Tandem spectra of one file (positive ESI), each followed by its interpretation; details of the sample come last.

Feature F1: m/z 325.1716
intense, above 25% of base peak: 325.1715 [precursor], 109.0451 [C7H6F+ fluorobenzyl], 262.1031 [C18H13FN+ (loss of C2H9NO)]
moderate, 5-25%: 263.1064, 234.0717, 116.0497 [C8H6N+], 80.9481, 247.0797, 166.0658, 58.0657 [C3H8N+ dimethyliminium]
faint, below 5%: 213.1725, 71.9589, 123.8773, 116.9298
Best structure, with high confidence: Citalopram, CN(C)CCCC1(c2ccc(F)cc2)OCc2cc(C#N)ccc21 (C20H21FN2O, [M+H]+). Class: Benzene and substituted derivatives. Eluted at 208 s.
Candidates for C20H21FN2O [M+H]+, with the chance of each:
  Citalopram, CN(C)CCCC1(c2ccc(F)cc2)OCc2cc(C#N)ccc21, p=0.96
  none of these, p=0.04

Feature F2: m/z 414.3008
intense, above 25% of base peak: 414.3004 [precursor], 76.0396 [C2H6NO2+], 142.9391, 339.2684 [C24H35O+ (loss of C2H5NO2)], 321.2584 [C24H33+ (loss of C2H7NO3)], 201.1646 [C15H21+], 147.1173 [C11H15+], 158.0815 [C7H12NO3+], 135.1173 [C10H15+], 81.0701 [C6H9+], 215.1798 [C16H23+], 175.1485 [C13H19+], 121.1015 [C9H13+]
moderate, 5-25%: 107.0857 [C8H11+]
Composition C26H40NO3+; not identified further. Class: Steroids and steroid derivatives. Eluted at 235 s.

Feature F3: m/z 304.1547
intense, above 25% of base peak: 286.1440 [C17H20NO3+ (loss of H2O)], 215.1070 [C14H15O2+ (loss of C3H7NO2)]
moderate, 5-25%: 304.1545 [precursor], 287.1476, 151.0758 [C9H11O2+], 241.1226 [C16H17O2+ (loss of CH5NO2)]
faint, below 5%: 243.1017 [C15H15O3+ (loss of C2H7NO)], 90.9768, 216.1104, 258.1494, 96.0445, 271.1209, 229.1225, 176.0835
Composition C17H22NO4+; not identified further. Eluted at 187 s.

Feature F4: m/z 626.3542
intense, above 25% of base peak: 414.3007 [C26H40NO3+], 415.3041
moderate, 5-25%: 76.0396 [C2H6NO2+], 339.2688 [C24H35O+], 321.2580 [C24H33+], 432.3108 [C26H42NO4+], 158.0813 [C7H12NO3+], 215.1797 [C16H23+], 211.1480 [C16H19+], 229.1595 [C16H21O+], 135.1171 [C10H15+], 149.1328 [C11H17+], 340.2720, 147.1172 [C11H15+]
C32H52NO11+; most likely C32H51NO11 as [M+H]+. No structure assigned. Class: Steroids and steroid derivatives. Eluted at 235 s.
Candidates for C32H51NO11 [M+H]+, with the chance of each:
  Glycochenodeoxycholic acid 3-glucuronide, CC(CCC(=O)NCC(=O)O)C1CCC2C3C(O)CC4CC(OC5OC(C(=O)O)C(O)C(O)C5O)CCC4(C)C3CCC12C, p=0.17
  CC(CCC(=O)NCC(=O)O)C1CCC2C3CCC4CC(OC5OC(C(=O)O)C(O)C(O)C5O)CCC4(C)C3CC(O)C12C (in silico), p=0.12
  none of these, p=0.71

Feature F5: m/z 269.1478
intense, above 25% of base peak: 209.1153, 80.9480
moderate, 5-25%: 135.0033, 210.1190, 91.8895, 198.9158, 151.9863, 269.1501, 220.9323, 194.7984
No annotation. Eluted at 185 s.

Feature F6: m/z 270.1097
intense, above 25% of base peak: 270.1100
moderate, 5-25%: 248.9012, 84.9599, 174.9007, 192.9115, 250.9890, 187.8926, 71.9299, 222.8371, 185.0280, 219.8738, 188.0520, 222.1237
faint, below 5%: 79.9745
No annotation. Eluted at 115 s.

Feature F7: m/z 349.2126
intense, above 25% of base peak: 286.1439 [C17H20NO3+ (loss of C2H9NO)], 304.1542 [C17H22NO4+ (loss of C2H7N)]
moderate, 5-25%: 287.1474, 305.1580, 215.1067 [C14H15O2+]
faint, below 5%: 232.8364, 151.0757 [C9H11O2+], 195.1021 [C11H15O3+], 226.0706, 232.8999, 194.7763, 99.0961, 95.9149
Composition C19H29N2O4+; not identified further. Eluted at 187 s.

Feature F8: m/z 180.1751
intense, above 25% of base peak: 163.1483 [C12H19+ (loss of NH3)], 180.1750 [precursor]
moderate, 5-25%: 164.1517, 107.0857 [C8H11+ (loss of C4H11N)]
faint, below 5%: 111.9686, 123.0807
Composition C12H22N+; not identified further. Class: Organonitrogen compounds. Eluted at 181 s.

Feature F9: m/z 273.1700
intense, above 25% of base peak: 195.1386 [C12H19O2+ (loss of C2H6O3)], 219.1382 [C14H19O2+ (loss of 3 H2O)], 177.1277 [C12H17O+ (loss of C2H8O4)], 149.1328 [C11H17+], 159.1170 [C12H15+], 237.1486 [C14H21O3+ (loss of 2 H2O)], 213.1488 [C12H21O3+ (loss of C2H4O2)], 81.0701 [C6H9+], 255.1592 [C14H23O4+ (loss of H2O)]
moderate, 5-25%: 201.1283 [C14H17O+ (loss of H8O4)], 90.9767, 135.1171 [C10H15+], 67.0546 [C5H7+], 95.0857 [C7H11+]
Level 4: C14H24O5 | [M+H]+. Eluted at 223 s.

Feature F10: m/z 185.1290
intense, above 25% of base peak: 126.0917 [C7H12NO+ (loss of C2H5NO)], 125.1077 [C7H13N2+ (loss of C2H4O2)]
moderate, 5-25%: 185.1289 [precursor], 143.1183 [C7H15N2O+ (loss of C2H2O)], 127.0950, 100.0758 [C5H10NO+ (loss of C4H7NO)], 98.0602 [C5H8NO+ (loss of C4H9NO)]
faint, below 5%: 84.9599
Composition C9H17N2O2+; not identified further. Eluted at 38 s.

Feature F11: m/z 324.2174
intense, above 25% of base peak: 149.0238 [C8H5O3+], 57.0705 [C4H9+]
moderate, 5-25%: 186.2227, 80.9481, 150.0270, 89.0598, 184.1361, 77.9969, 220.2195, 85.1013 [C6H13+], 195.1621, 119.0301
C18H30NO4+; most likely C18H26O4 as [M+NH4]+. No structure assigned. Class: Benzene and substituted derivatives. Eluted at 344 s.

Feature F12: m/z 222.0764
intense, above 25% of base peak: 222.0764 [precursor], 121.0287 [C7H5O2+], 176.0711 [C10H10NO2+ (loss of CH2O2)]
moderate, 5-25%: 119.0495 [C8H7O+], 58.0657 [C3H8N+], 178.1231, 135.0445 [C8H7O2+ (loss of C3H5NO2)], 165.0549 [C9H9O3+ (loss of C2H3NO)], 93.0701 [C7H9+]
faint, below 5%: 163.0392 [C9H7O3+ (loss of C2H5NO)], 91.0543 [C7H7+], 122.0321, 121.0652 [C8H9O+], 177.0745
Best ion formula, uncertain: C11H12NO4+. Eluted at 171 s.
Candidates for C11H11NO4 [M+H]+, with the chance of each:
  Vulnibactin 2, CC1OC(c2ccccc2O)=NC1C(=O)O, p=0.14
  2-(5-oxo-2,3-dihydro-1,4-benzoxazepin-4-yl)acetic acid, O=C(O)CN1CCOc2ccccc2C1=O, p=0.04
  none of these, p=0.82

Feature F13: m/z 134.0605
intense, above 25% of base peak: 134.0605 [precursor]
moderate, 5-25%: 106.0653 [C7H8N+ (loss of CO)], 106.9923, 125.0029
faint, below 5%: 97.0078, 105.0337 [C7H5O+ (loss of CH3N)], 79.0546 [C6H7+ (loss of C2HNO)], 78.9973, 116.0709, 107.0688, 55.9350, 92.9497, 105.8457, 129.9083
Composition C8H8NO+; not identified further. Eluted at 97 s.
Candidates, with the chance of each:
  Isoindolin-1-one, OC1=NCc2ccccc21 as [M+H]+, p=0.26
  2-Oxindole, O=C1Cc2ccccc2N1 as [M+H]+, p=0.06
  N-Methylanthranilic Acid, CNc1ccccc1C(=O)O as [M+H-H2O]+, p=0.04
  2-Amino-3-methylbenzoic acid, Cc1cccc(C(=O)O)c1N as [M+H-H2O]+, p=0.03
  none of these, p=0.61

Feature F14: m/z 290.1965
intense, above 25% of base peak: 195.1386 [C12H19O2+ (loss of C2H9NO3)], 255.1592 [C14H23O4+ (loss of H2O + NH3)], 237.1486 [C14H21O3+ (loss of 2 H2O + NH3)], 219.1381 [C14H19O2+ (loss of H9NO3)], 213.1490 [C12H21O3+ (loss of C2H7NO2)], 149.1328 [C11H17+], 177.1277 [C12H17O+]
moderate, 5-25%: 159.1171 [C12H15+], 201.1280 [C14H17O+ (loss of H11NO4)], 256.1630, 220.1417, 135.1173 [C10H15+], 81.0701 [C6H9+], 173.1326 [C13H17+]
C14H28NO5+; most likely C14H24O5 as [M+NH4]+. No structure assigned. Eluted at 223 s.
Candidates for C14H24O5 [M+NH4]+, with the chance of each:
  8-[5-(carboxymethyl)oxolan-2-yl]octanoic acid, O=C(O)CCCCCCCC1CCC(CC(=O)O)O1, p=0.27
  none of these, p=0.73

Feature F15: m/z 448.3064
intense, above 25% of base peak: 309.2581 [C23H33+], 145.1014 [C11H13+], 355.2634 [C24H35O2+ (loss of C2H7NO3)], 149.1329 [C11H17+], 337.2530 [C24H33O+]
moderate, 5-25%: 448.3052 [precursor], 373.2746 [C24H37O3+ (loss of C2H5NO2)], 310.2615, 199.1490 [C15H19+], 81.0702 [C6H9+], 430.2957 [C26H40NO4+ (loss of H2O)], 356.2665, 91.8888, 319.2427 [C24H31+]
Composition C26H42NO5+; not identified further. Class: Steroids and steroid derivatives. Eluted at 249 s.

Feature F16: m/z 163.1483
intense, above 25% of base peak: 163.1483 [precursor], 107.0858 [C8H11+ (loss of C4H8)]
moderate, 5-25%: 121.1014 [C9H13+ (loss of C3H6)], 93.0701 [C7H9+ (loss of C5H10)], 108.0892, 81.0701 [C6H9+ (loss of C6H10)], 89.0598, 135.1172 [C10H15+ (loss of C2H4)], 95.0856 [C7H11+ (loss of C5H8)]
faint, below 5%: 57.0704 [C4H9+], 139.9825, 140.0302, 69.0703 [C5H9+ (loss of C7H10)], 91.8897
Composition C12H19+; not identified further. Eluted at 181 s.

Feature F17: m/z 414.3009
intense, above 25% of base peak: 414.3010 [precursor], 76.0396 [C2H6NO2+], 339.2687 [C24H35O+ (loss of C2H5NO2)], 321.2576 [C24H33+ (loss of C2H7NO3)], 135.1171 [C10H15+], 107.0856 [C8H11+], 161.1328 [C12H17+], 81.0701 [C6H9+], 158.0814 [C7H12NO3+], 211.1486 [C16H19+], 215.1797 [C16H23+], 95.0857 [C7H11+]
moderate, 5-25%: 229.1591 [C16H21O+], 147.1172 [C11H15+]
Composition C26H40NO3+; not identified further. Class: Steroids and steroid derivatives. May be an in-source fragment. Eluted at 263 s.

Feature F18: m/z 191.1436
intense, above 25% of base peak: 135.0809 [C9H11O+ (loss of C4H8)], 149.0964 [C10H13O+ (loss of C3H6)], 107.0494 [C7H7O+ (loss of C6H12)]
moderate, 5-25%: 128.0196, 121.0651 [C8H9O+ (loss of C5H10)], 136.0844, 191.1435 [precursor], 150.0998, 133.0653 [C9H9O+ (loss of C4H10)], 108.0527
faint, below 5%: 110.0089, 146.0303, 105.9633, 100.0246
Composition C13H19O+; not identified further. Eluted at 278 s.

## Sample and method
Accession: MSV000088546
